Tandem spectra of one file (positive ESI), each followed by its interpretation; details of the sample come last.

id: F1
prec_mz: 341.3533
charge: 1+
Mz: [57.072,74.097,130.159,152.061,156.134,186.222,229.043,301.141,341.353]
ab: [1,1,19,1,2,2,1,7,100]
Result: C21H45N2O+; most likely C21H44N2O as [M+H]+. No structure assigned. Class: Organic carbonic acids and derivatives. Elutes at 237 s.
Fragment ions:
- 130.159 C8H20N+
- 186.222 C12H28N+
- 341.353 precursor
Possible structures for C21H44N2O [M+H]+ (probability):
- 1,1-dibutyl-3-dodecylurea, CCCCCCCCCCCCNC(=O)N(CCCC)CCCC, p=46%
- none of these, p=54%

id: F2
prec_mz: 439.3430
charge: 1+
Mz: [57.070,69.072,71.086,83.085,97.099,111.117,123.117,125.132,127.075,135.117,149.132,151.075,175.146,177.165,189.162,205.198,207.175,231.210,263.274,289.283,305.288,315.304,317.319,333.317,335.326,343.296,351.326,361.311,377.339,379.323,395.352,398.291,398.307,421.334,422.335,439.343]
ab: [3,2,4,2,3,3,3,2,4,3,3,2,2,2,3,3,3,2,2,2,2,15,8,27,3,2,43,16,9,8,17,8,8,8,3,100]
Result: Composition C26H47O5+; not identified further. Elutes at 242 s.
Fragment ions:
- 57.070 C4H9+
- 71.086 C5H11+
- 83.085 C6H11+
- 111.117 C8H15+
- 123.117 C9H15+
- 125.132 C9H17+
- 127.075 C7H11O2+
- 135.117 C10H15+
- 149.132 C11H17+
- 151.075 C9H11O2+
- 207.175 C14H23O+
- 231.210 C17H27+
- 263.274 C19H35+
- 315.304 C23H39+
- 317.319 C23H41+
- 333.317 C23H41O+
- 351.326 C23H43O2+ (loss of C3H4O3)
- 361.311 C24H41O2+ (loss of C2H6O3)
- 377.339 C25H45O2+ (loss of CH2O3)
- 379.323 C24H43O3+ (loss of C2H4O2)
- 395.352 C25H47O3+ (loss of CO2)
- 421.334 C26H45O4+ (loss of H2O)
- 439.343 precursor

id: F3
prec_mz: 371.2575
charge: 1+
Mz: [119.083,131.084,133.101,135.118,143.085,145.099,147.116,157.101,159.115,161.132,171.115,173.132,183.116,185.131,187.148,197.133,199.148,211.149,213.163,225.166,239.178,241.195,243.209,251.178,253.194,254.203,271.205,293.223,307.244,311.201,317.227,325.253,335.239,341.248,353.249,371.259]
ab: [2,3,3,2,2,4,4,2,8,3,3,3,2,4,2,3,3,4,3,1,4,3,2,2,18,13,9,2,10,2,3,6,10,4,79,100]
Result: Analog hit: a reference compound | CC(CCC(=O)O)C1C(O)CC2C3C(O)CC4CC(O)CCC4(C)C3CCC21C | [M+H-2H2O]+ | delta -2.0157 | -H2. Ion formula C24H35O3+. The scaffold is a hypothesis. Elutes at 292 s.
Fragment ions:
- 133.101 C10H13+
- 135.118 C10H15+
- 143.085 C11H11+
- 147.116 C11H15+
- 157.101 C12H13+
- 159.115 C12H15+
- 161.132 C12H17+
- 173.132 C13H17+
- 183.116 C14H15+
- 185.131 C14H17+
- 187.148 C14H19+
- 197.133 C15H17+
- 199.148 C15H19+
- 211.149 C16H19+
- 213.163 C16H21+
- 225.166 C17H21+
- 239.178 C18H23+
- 241.195 C18H25+
- 251.178 C19H23+
- 253.194 C19H25+
- 317.227 C24H29+ (loss of 3 H2O)
- 335.239 C24H31O+ (loss of 2 H2O)
- 353.249 C24H33O2+ (loss of H2O)
- 371.259 precursor

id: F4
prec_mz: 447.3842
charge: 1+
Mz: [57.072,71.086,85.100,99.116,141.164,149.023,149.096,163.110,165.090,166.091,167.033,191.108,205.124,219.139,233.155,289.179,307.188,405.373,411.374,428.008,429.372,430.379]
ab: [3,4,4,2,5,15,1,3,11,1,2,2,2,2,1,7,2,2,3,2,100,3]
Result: Composition C29H51O3+; not identified further. Class: Prenol lipids. Elutes at 333 s.
Fragment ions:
- 141.164 C10H21+
- 165.090 C10H13O2+
- 429.372 C29H49O2+ (loss of H2O)

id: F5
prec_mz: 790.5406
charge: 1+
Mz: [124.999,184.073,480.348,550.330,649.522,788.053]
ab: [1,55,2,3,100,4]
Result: Composition C45H77NO8P+; not identified further. Class: Glycerophospholipids. Elutes at 386 s.
Fragment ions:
- 184.073 C5H15NO4P+
- 649.522 C43H69O4+

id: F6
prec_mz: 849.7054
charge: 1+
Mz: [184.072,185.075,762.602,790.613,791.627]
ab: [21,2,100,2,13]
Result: Composition C47H98N2O8P+; not identified further. Elutes at 433 s.
Fragment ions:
- 184.072 C5H15NO4P+
- 762.602 C42H85NO8P+ (loss of C5H13N)
- 791.627 C43H88N2O8P+ (loss of C4H10)

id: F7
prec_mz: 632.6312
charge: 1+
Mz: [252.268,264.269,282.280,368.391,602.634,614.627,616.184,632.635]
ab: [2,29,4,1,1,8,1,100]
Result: C42H82NO2+; most likely C42H83NO3 as [M+H-H2O]+. No structure assigned. Class: Sphingolipids. Elutes at 544 s.
Fragment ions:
- 252.268 C17H34N+
- 264.269 C18H34N+
- 282.280 C18H36NO+
- 614.627 C42H80NO+ (loss of H2O)
- 632.635 precursor

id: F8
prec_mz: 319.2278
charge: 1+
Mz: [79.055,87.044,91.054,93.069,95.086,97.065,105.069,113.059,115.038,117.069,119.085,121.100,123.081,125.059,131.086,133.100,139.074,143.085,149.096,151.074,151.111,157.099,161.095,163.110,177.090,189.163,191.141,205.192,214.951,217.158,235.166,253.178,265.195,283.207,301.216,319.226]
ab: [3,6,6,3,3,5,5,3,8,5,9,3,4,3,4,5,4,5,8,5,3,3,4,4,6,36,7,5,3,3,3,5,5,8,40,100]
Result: Composition C20H31O3+; not identified further. Elutes at 571 s.
Fragment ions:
- 79.055 C6H7+
- 87.044 C4H7O2+
- 91.054 C7H7+
- 93.069 C7H9+
- 95.086 C7H11+
- 97.065 C6H9O+
- 105.069 C8H9+
- 113.059 C6H9O2+
- 115.038 C5H7O3+
- 117.069 C9H9+
- 119.085 C9H11+
- 121.100 C9H13+
- 123.081 C8H11O+
- 125.059 C7H9O2+
- 131.086 C10H11+
- 133.100 C10H13+
- 143.085 C11H11+
- 149.096 C10H13O+
- 151.111 C10H15O+
- 161.095 C11H13O+
- 163.110 C11H15O+
- 177.090 C11H13O2+
- 189.163 C14H21+
- 191.141 C13H19O+
- 217.158 C15H21O+
- 253.178 C15H25O3+ (loss of C5H6)
- 265.195 C20H25+ (loss of 3 H2O)
- 283.207 C20H27O+ (loss of 2 H2O)
- 301.216 C20H29O2+ (loss of H2O)
- 319.226 precursor

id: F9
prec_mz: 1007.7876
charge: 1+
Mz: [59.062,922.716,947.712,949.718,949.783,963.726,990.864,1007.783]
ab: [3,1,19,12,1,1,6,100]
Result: Composition C65H103N2O6+; not identified further. Another ion of the same compound would help confirm this. Elutes at 589 s.
Fragment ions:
- 947.712 C63H95O6+ (loss of C2H8N2)
- 949.783 C63H101N2O4+ (loss of C2H2O2)
- 1007.783 precursor

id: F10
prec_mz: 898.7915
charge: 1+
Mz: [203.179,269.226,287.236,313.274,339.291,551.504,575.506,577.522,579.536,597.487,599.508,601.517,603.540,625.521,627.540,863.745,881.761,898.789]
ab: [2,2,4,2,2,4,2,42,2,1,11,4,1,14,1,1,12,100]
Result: Composition C57H104NO6+; not identified further. Class: Glycerolipids. Elutes at 628 s.
Fragment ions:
- 203.179 C15H23+
- 269.226 C20H29+
- 287.236 C20H31O+
- 313.274 C19H37O3+
- 339.291 C21H39O3+
- 551.504 C35H67O4+
- 575.506 C37H67O4+
- 579.536 C37H71O4+
- 599.508 C39H67O4+
- 601.517 C39H69O4+
- 625.521 C41H69O4+
- 881.761 C57H101O6+ (loss of NH3)
- 898.789 precursor

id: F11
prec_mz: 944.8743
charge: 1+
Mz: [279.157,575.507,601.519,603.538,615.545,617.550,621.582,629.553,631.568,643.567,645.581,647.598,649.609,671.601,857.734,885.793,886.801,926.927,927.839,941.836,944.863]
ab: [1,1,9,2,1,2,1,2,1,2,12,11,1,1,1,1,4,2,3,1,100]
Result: C60H114NO6+; most likely C60H110O6 as [M+NH4]+. No structure assigned. Class: Glycerolipids. Elutes at 664 s.
Fragment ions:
- 279.157 C16H23O4+
- 575.507 C37H67O4+
- 601.519 C39H69O4+
- 603.538 C39H71O4+
- 617.550 C40H73O4+
- 621.582 C40H77O4+
- 629.553 C41H73O4+
- 631.568 C41H75O4+
- 643.567 C42H75O4+
- 645.581 C42H77O4+
- 647.598 C42H79O4+
- 649.609 C42H81O4+
- 671.601 C44H79O4+
- 885.793 C57H105O6+ (loss of C3H9N)
- 927.839 C60H111O6+ (loss of NH3)
- 944.863 precursor

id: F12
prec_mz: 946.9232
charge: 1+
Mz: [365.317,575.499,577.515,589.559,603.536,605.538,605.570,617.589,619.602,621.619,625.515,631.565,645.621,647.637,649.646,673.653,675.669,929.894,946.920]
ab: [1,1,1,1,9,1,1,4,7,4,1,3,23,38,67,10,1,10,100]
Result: Tentative composition C61H120NO5+. Elutes at 713 s.
Fragment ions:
- 617.589 C41H77O3+
- 619.602 C41H79O3+
- 621.619 C41H81O3+
- 645.621 C43H81O3+
- 647.637 C43H83O3+
- 649.646 C43H85O3+
- 673.653 C45H85O3+
- 929.894 C61H117O5+ (loss of NH3)
- 946.920 precursor

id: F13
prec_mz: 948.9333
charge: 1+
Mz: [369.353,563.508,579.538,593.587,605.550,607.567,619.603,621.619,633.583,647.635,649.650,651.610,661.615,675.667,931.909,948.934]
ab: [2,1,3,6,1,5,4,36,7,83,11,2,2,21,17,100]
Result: Tentative composition C61H122NO5+. Elutes at 726 s.
Fragment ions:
- 593.587 C39H77O3+
- 607.567 C39H75O4+
- 619.603 C41H79O3+
- 621.619 C41H81O3+
- 647.635 C43H83O3+
- 649.650 C43H85O3+
- 675.667 C45H87O3+
- 931.909 C61H119O5+ (loss of NH3)
- 948.934 precursor

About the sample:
Sample origin: Mus musculus
Run details: time: 24 weeks of age; treatment: high-fat diet plus streptozotocin; strain: C57BL/6; material: plasma
Dataset: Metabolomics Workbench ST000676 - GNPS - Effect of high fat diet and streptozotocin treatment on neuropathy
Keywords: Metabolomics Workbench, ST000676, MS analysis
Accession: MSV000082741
